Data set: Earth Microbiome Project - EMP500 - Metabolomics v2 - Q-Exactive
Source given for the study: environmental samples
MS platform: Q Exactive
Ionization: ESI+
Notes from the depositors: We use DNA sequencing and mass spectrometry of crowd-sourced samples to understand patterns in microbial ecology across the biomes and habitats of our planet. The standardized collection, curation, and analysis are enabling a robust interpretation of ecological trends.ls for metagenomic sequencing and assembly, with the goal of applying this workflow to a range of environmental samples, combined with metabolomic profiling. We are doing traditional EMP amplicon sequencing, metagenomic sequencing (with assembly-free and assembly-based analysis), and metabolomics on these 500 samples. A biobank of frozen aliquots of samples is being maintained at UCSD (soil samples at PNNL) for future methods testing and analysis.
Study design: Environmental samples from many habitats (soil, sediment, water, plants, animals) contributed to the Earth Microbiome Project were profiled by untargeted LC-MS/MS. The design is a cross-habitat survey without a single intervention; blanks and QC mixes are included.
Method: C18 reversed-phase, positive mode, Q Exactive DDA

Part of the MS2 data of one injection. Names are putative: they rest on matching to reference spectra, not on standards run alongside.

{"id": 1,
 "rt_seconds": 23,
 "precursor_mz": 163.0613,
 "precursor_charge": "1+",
 "peak_list": [[69.0339, 1], [84.0809, 1], [84.9598, 2], [85.0285, 3], [88.0755, 1], [89.0791, 1], [93.0446, 1], [97.0285, 1], [102.9702, 1], [120.0555, 1], [121.0396, 27, "C6H5N2O+ (CH2N2 lost)"], [130.0649, 1], [131.0188, 1], [132.0808, 1], [135.0322, 1], [136.0504, 2, "C6H6N3O+ (HCN lost)"], [145.0345, 1], [146.0348, 19, "C7H4N3O+ (NH3 lost)"], [157.9755, 1], [163.0613, 100, "precursor"]]}
Assignment: C7H7N4O+; most likely C7H6N4O as [M+H]+. No structure assigned.
Possible structures for C7H6N4O [M+H]+ (probability): 2-amino-4aH-pyrido[2,3-d]pyrimidin-4-one, NC1=NC(=O)C2C=CC=NC2=N1: 15% | 2-amino-5-methylpyrrolo[2,3-d]pyrimidin-4-one, CC1=C2C(=O)N=C(N)N=C2N=C1: 8% | 2-amino-4aH-pyrido[3,4-d]pyrimidin-4-one, NC1=NC(=O)C2C=CN=CC2=N1: 6% | 2-amino-3H-pyrido[4,3-d]pyrimidin-4-one, Nc1nc2ccncc2c(=O)[nH]1: 4% | none of these: 67%

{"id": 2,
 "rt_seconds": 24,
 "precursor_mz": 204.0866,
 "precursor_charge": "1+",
 "peak_list": [[60.0448, 5, "C2H6NO+"], [70.0654, 2], [84.0445, 70, "C4H6NO+"], [96.0443, 5, "C5H6NO+"], [97.0286, 3], [98.0601, 8, "C5H8NO+"], [126.0548, 100, "C6H8NO2+ (C2H6O3 lost)"], [138.0548, 20, "C7H8NO2+ (CH6O3 lost)"], [144.0655, 19, "C6H10NO3+ (C2H4O2 lost)"], [168.0658, 3], [186.0761, 5, "C8H12NO4+ (H2O lost)"], [204.0866, 5, "precursor"]]}
Assignment: Ion formula C8H14NO5+; adduct and structure open. Class: Organooxygen compounds.

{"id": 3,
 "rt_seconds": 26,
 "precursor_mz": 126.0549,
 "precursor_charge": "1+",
 "peak_list": [[56.0500, 3], [84.0445, 100, "C4H6NO+ (C2H2O lost)"], [84.9598, 24], [96.0444, 3], [98.0600, 3], [102.9702, 6], [109.0759, 3], [126.0549, 13, "precursor"]]}
Assignment: Ion formula C6H8NO2+; adduct and structure open. May be an in-source fragment.

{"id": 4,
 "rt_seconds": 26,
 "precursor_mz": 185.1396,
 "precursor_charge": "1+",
 "peak_list": [[70.0654, 100, "C4H8N+"], [96.0442, 3], [98.0600, 3], [112.0868, 70, "C5H10N3+ (C3H7NO lost)"], [114.0912, 4], [123.1169, 2], [126.0548, 4], [138.0550, 6], [144.0658, 7], [156.9739, 4], [174.9850, 3], [185.1403, 20, "precursor"]]}
Assignment: C8H17N4O+; most likely C8H16N4O as [M+H]+. No structure assigned. Class: Carboxylic acids and derivatives.
Possible structures for C8H18N4O2 [M+H-H2O]+ (probability): Arginine ethyl ester, CCOC(=O)C(N)CCCNC(=N)N: 11% | N,N-dimethylarginine, [H]N=C(NCCCC(N)C(=O)O)N(C)C: 5% | Symmetric dimethylarginine, CN=C(NC)NCCCC(N)C(=O)O: 4% | none of these: 80%

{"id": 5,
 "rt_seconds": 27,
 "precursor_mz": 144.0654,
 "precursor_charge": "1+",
 "peak_list": [[55.0547, 7, "C4H7+ (C2H3NO3 lost)"], [56.0500, 4, "C3H6N+ (C3H4O3 lost)"], [68.0498, 4, "C4H6N+ (C2H4O3 lost)"], [69.0338, 23, "C4H5O+ (C2H5NO2 lost)"], [70.0654, 51, "C4H8N+ (C2H2O3 lost)"], [71.0494, 5, "C4H7O+ (C2H3NO2 lost)"], [72.0448, 8, "C3H6NO+ (C3H4O2 lost)"], [80.0495, 6, "C5H6N+ (CH2O2 + H2O lost)"], [81.0337, 10, "C5H5O+ (CH5NO2 lost)"], [81.0701, 5], [83.0493, 9, "C5H7O+ (CH3NO2 lost)"], [84.0445, 6, "C4H6NO+ (C2H4O2 lost)"], [84.0808, 6], [84.9598, 34], [85.0648, 5, "C5H9O+ (CHNO2 lost)"], [96.0444, 7, "C5H6NO+ (CH4O2 lost)"], [98.0601, 71, "C5H8NO+ (CH2O2 lost)"], [98.0701, 9], [99.0440, 25, "C5H7O2+ (CH3NO lost)"], [102.9701, 5], [109.0284, 4, "C6H5O2+ (H2O + NH3 lost)"], [109.0647, 4], [113.0292, 17], [122.0190, 10], [126.0371, 19], [126.0549, 7, "C6H8NO2+ (H2O lost)"], [126.0911, 6], [144.0651, 100, "precursor"]]}
Assignment: Ion formula C6H10NO3+; adduct and structure open.

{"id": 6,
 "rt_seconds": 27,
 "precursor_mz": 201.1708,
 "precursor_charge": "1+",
 "peak_list": [[70.0655, 12, "C4H8N+"], [71.0608, 5, "C3H7N2+"], [72.0447, 4, "C3H6NO+"], [72.0811, 8, "C4H10N+"], [84.0444, 5, "C4H6NO+"], [84.0808, 4, "C5H10N+"], [110.0598, 6, "C6H8NO+ (C3H13N3 lost)"], [113.1071, 11, "C6H13N2+ (C3H8N2O lost)"], [114.0913, 75, "C6H12NO+ (C3H9N3 lost)"], [115.0865, 4, "C5H11N2O+ (C4H10N2 lost)"], [120.1284, 3], [124.9906, 3], [130.0863, 9], [131.1177, 14, "C6H15N2O+ (C3H6N2 lost)"], [155.9745, 5], [156.1019, 4], [156.1134, 12, "C7H14N3O+ (C2H7N lost)"], [184.1444, 9, "C9H18N3O+ (NH3 lost)"], [201.1712, 100, "precursor"]]}
Assignment: C9H21N4O+; most likely C9H20N4O as [M+H]+. No structure assigned. Class: Carboxylic acids and derivatives.
Possible structures for C9H20N4O [M+H]+ (probability): CC(=O)NCCCCNC(=N)N(C)C (in silico): 7% | CCNC(=N)NCCCCNC(C)=O (in silico): 5% | none of these: 88%

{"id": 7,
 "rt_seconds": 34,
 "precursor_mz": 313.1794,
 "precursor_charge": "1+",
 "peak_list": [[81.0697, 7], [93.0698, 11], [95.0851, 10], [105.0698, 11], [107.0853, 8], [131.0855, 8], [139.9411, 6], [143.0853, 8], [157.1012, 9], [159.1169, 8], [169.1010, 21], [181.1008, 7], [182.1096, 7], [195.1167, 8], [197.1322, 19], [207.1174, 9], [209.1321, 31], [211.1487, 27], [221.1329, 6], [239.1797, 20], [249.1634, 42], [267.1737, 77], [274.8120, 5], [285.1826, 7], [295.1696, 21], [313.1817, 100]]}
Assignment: Unassigned.

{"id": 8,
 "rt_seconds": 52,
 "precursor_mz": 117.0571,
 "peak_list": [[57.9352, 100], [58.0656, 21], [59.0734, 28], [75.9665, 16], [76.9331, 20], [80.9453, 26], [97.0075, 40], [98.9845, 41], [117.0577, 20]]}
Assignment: Not annotated.

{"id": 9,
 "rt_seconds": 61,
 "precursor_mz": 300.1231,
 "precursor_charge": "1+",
 "peak_list": [[58.0656, 100, "C3H8N+"], [107.0491, 22, "C7H7O+"], [120.1047, 8], [136.0616, 21], [161.0595, 11, "C10H9O2+"], [254.1864, 9], [255.1020, 15, "C16H15O3+ (CH3NO lost)"], [285.1003, 14, "C16H15NO4+•"], [300.1226, 62, "precursor"]]}
Assignment: Best ion formula, uncertain: C17H18NO4+.

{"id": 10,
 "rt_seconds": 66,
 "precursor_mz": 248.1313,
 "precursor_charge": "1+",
 "peak_list": [[55.0546, 5, "C4H7+"], [56.0499, 12, "C3H6N+"], [61.0111, 7, "C2H5S+"], [73.0109, 10, "C3H5S+"], [84.9598, 2], [94.0652, 4, "C6H8N+"], [101.0596, 36, "C5H9O2+"], [104.0526, 5, "C4H10NS+"], [105.0366, 3, "C4H9OS+"], [106.8780, 2], [124.8633, 2], [129.0908, 50, "C7H13O2+"], [136.0756, 10, "C8H10NO+"], [172.0788, 3, "C8H14NOS+ (C3H8O2 lost)"], [182.1169, 5, "C10H16NO2+ (CH6OS lost)"], [184.1324, 4, "C10H18NO2+ (CH4OS lost)"], [230.1208, 20, "C11H20NO2S+ (H2O lost)"], [243.1307, 3], [248.1315, 100, "precursor"]]}
Assignment: Best ion formula, uncertain: C11H22NO3S+.

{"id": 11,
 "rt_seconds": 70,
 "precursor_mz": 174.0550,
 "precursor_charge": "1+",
 "peak_list": [[73.0335, 4], [87.9310, 5], [146.0599, 100, "C9H8NO+ (CO lost)"], [156.1016, 17], [174.0546, 64, "precursor"]]}
Assignment: C10H8NO2+; most likely C10H7NO2 as [M+H]+. No structure assigned.
Possible structures for C10H7NO2 [M+H]+ (probability): N-Phenylmaleimide, O=C1C=CC(=O)N1c1ccccc1: 11% | 2-quinolinecarboxylic acid, O=C(O)c1ccc2ccccc2n1: 3% | none of these: 86%

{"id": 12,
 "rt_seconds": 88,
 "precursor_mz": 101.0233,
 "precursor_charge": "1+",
 "peak_list": [[55.0183, 56, "C3H3O+ (CH2O2 lost)"], [55.0547, 2], [72.9374, 6], [73.0286, 100, "C3H5O2+ (CO lost)"], [91.0389, 5], [97.0077, 5], [101.0232, 19, "precursor"]]}
Assignment: Ion formula C4H5O3+; adduct and structure open.

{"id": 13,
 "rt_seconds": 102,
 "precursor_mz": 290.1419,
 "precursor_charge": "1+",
 "peak_list": [[55.0547, 5, "C4H7+"], [56.9383, 2], [83.0492, 3, "C5H7O+"], [84.0807, 3, "C5H10N+"], [85.0104, 4, "C4H5S+"], [101.0597, 38, "C5H9O2+"], [112.0753, 10, "C6H10NO+"], [127.0212, 27, "C6H7OS+"], [127.0300, 4], [129.0909, 40, "C7H13O2+"], [146.1177, 2, "C7H16NO2+"], [232.0999, 4, "C10H18NO3S+ (C3H6O lost)"], [238.1429, 5, "C13H20NO3+ (H4OS lost)"], [244.1372, 3, "C12H22NO2S+ (CH2O2 lost)"], [272.1314, 23, "C13H22NO3S+ (H2O lost)"], [290.1419, 100, "precursor"]]}
Assignment: Best ion formula, uncertain: C13H24NO4S+.

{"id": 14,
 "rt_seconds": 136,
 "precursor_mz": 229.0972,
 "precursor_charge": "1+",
 "peak_list": [[62.0182, 6], [182.0839, 17, "C12H10N2+•"], [183.0916, 47, "C12H11N2+ (CH2O2 lost)"], [211.0863, 64, "C13H11N2O+ (H2O lost)"], [229.0971, 100, "precursor"]]}
Assignment: C13H13N2O2+; most likely C13H12N2O2 as [M+H]+. No structure assigned.

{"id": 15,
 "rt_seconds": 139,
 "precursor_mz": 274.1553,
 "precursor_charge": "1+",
 "peak_list": [[86.0966, 6, "C5H12N+"], [95.0855, 4, "C7H11+"], [100.1401, 3], [105.0692, 3, "C8H9+"], [107.0856, 11, "C8H11+"], [150.0663, 25, "C7H8N3O+"], [242.0496, 3], [244.1455, 14], [256.1443, 20, "C15H18N3O+ (H2O lost)"], [266.7234, 3], [274.1551, 100, "precursor"]]}
Assignment: C15H20N3O2+; most likely C15H19N3O2 as [M+H]+. No structure assigned.
Possible structures for C15H19N3O2 [M+H]+ (probability): O=c1[nH]c2ccc(NC3CCOC34CCCC4)cc2[nH]1 (in silico): 12% | CC1(C)C(Nc2ccc3[nH]c(=O)[nH]c3c2)C2CCOC21: 3% | none of these: 85%

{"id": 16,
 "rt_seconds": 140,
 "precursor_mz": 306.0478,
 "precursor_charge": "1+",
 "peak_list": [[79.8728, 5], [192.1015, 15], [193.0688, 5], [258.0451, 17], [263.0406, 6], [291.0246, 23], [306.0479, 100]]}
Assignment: No confident match or formula.

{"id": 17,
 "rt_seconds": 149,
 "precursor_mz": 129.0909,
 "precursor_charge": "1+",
 "peak_list": [[55.0547, 59, "C4H7+ (C3H6O2 lost)"], [59.0496, 14, "C3H7O+ (C4H6O lost)"], [83.0493, 23, "C5H7O+ (C2H6O lost)"], [84.0807, 4], [88.9522, 4], [97.0077, 13], [101.0597, 100, "C5H9O2+ (C2H4 lost)"], [120.0237, 3], [129.0909, 26, "precursor"]]}
Assignment: Ion formula C7H13O2+; adduct and structure open.
Possible structures for C7H12O2 [M+H]+ (probability): Ethyl 4-pentenoate, C=CCCC(=O)OCC: 19% | Ethyl 2-methylbut-2-enoate, CC=C(C)C(=O)OCC: 6% | none of these: 75%

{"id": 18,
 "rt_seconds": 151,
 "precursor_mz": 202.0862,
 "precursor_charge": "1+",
 "peak_list": [[86.0965, 16], [142.0649, 3], [143.0729, 6], [144.0442, 3], [160.0756, 100, "C10H10NO+ (C2H2O lost)"], [170.0597, 9, "C11H8NO+ (CH4O lost)"], [202.0857, 16, "precursor"]]}
Assignment: Ion formula C12H12NO2+; adduct and structure open. Class: Indoles and derivatives.

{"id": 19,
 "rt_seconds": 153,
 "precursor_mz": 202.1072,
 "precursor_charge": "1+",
 "peak_list": [[55.0183, 13, "C3H3O+"], [57.0704, 22, "C4H9+"], [69.0702, 16, "C5H9+"], [70.0289, 8, "C3H4NO+"], [72.0446, 68, "C3H6NO+"], [73.0286, 36, "C3H5O2+"], [85.0650, 21, "C5H9O+"], [86.0964, 54, "C5H12N+"], [87.0805, 11, "C5H11O+"], [90.0550, 12, "C3H8NO2+"], [95.0489, 16, "C6H7O+"], [98.0237, 46, "C4H4NO2+"], [100.0390, 29, "C4H6NO2+"], [103.0753, 8, "C5H11O2+ (*C(O)C(C)(C)CO)"], [113.0597, 11, "C6H9O2+ (C3H7NO2 lost)"], [116.0341, 94, "C4H6NO3+ (*C(=O)NCCC(=O)O)"], [124.0756, 53, "C7H10NO+ (C2H6O3 lost)"], [130.0863, 7, "C6H12NO2+ (C3H4O2 lost)"], [131.0699, 10, "C6H11O3+ (*C(=O)C(O)C(C)(C)CO)"], [132.1019, 14, "C6H14NO2+ (C3H2O2 lost)"], [142.0862, 49, "C7H12NO2+ (C2H4O2 lost)"], [156.1013, 10, "C8H14NO2+ (CH2O2 lost)"], [160.0759, 54], [160.0966, 70, "C7H14NO3+ (C2H2O lost)"], [166.0857, 6, "C9H12NO2+ (2 H2O lost)"], [174.1126, 22, "C8H16NO3+ (CO lost)"], [184.0967, 66, "C9H14NO3+ (H2O lost)"], [202.1071, 100, "precursor"]]}
Assignment: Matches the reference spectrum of pantothenic acid. Formula C9H17NO5, ion [M+H-H2O]+, structure CC(C)(CO)C(O)C(=O)NCCC(=O)O.

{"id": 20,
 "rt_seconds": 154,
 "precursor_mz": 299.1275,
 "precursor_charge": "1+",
 "peak_list": [[149.0598, 3], [155.0853, 3, "C12H11+"], [165.0699, 2, "C13H9+"], [165.1055, 2], [166.0780, 2], [167.0845, 3, "C13H11+"], [179.0848, 5, "C14H11+"], [180.0934, 4], [181.1014, 9, "C14H13+"], [182.1110, 2], [183.1166, 4, "C14H15+"], [192.0937, 2], [194.1087, 10], [195.1164, 6, "C15H15+"], [196.1245, 3], [197.1313, 3], [207.1172, 15, "C16H15+ (C2H4O4 lost)"], [209.1323, 100, "C16H17+ (C2H2O4 lost)"], [211.1113, 3, "C15H15O+ (C3H4O3 lost)"], [225.1268, 6, "C16H17O+ (C2H2O3 lost)"], [235.1118, 4, "C17H15O+ (CH2O2 + H2O lost)"], [237.1274, 14, "C17H17O+ (CH2O3 lost)"], [253.1217, 17, "C17H17O2+ (CH2O2 lost)"], [255.1386, 4, "C17H19O2+ (CO2 lost)"], [271.1323, 19, "C17H19O3+ (CO lost)"], [276.0749, 5], [281.1168, 5, "C18H17O3+ (H2O lost)"], [299.1280, 14, "precursor"]]}
Assignment: Level 3: related to the [M+H-H2O]+ ion of Gibberellin A4&A7, C=C1CC23CC1CCC2C12C=CC(O)C(C)(C(=O)O1)C2C3C(=O)O, with -CH2 (-14.0157 Da). Ion formula C18H19O4+. Treat the relationship as a lead only.
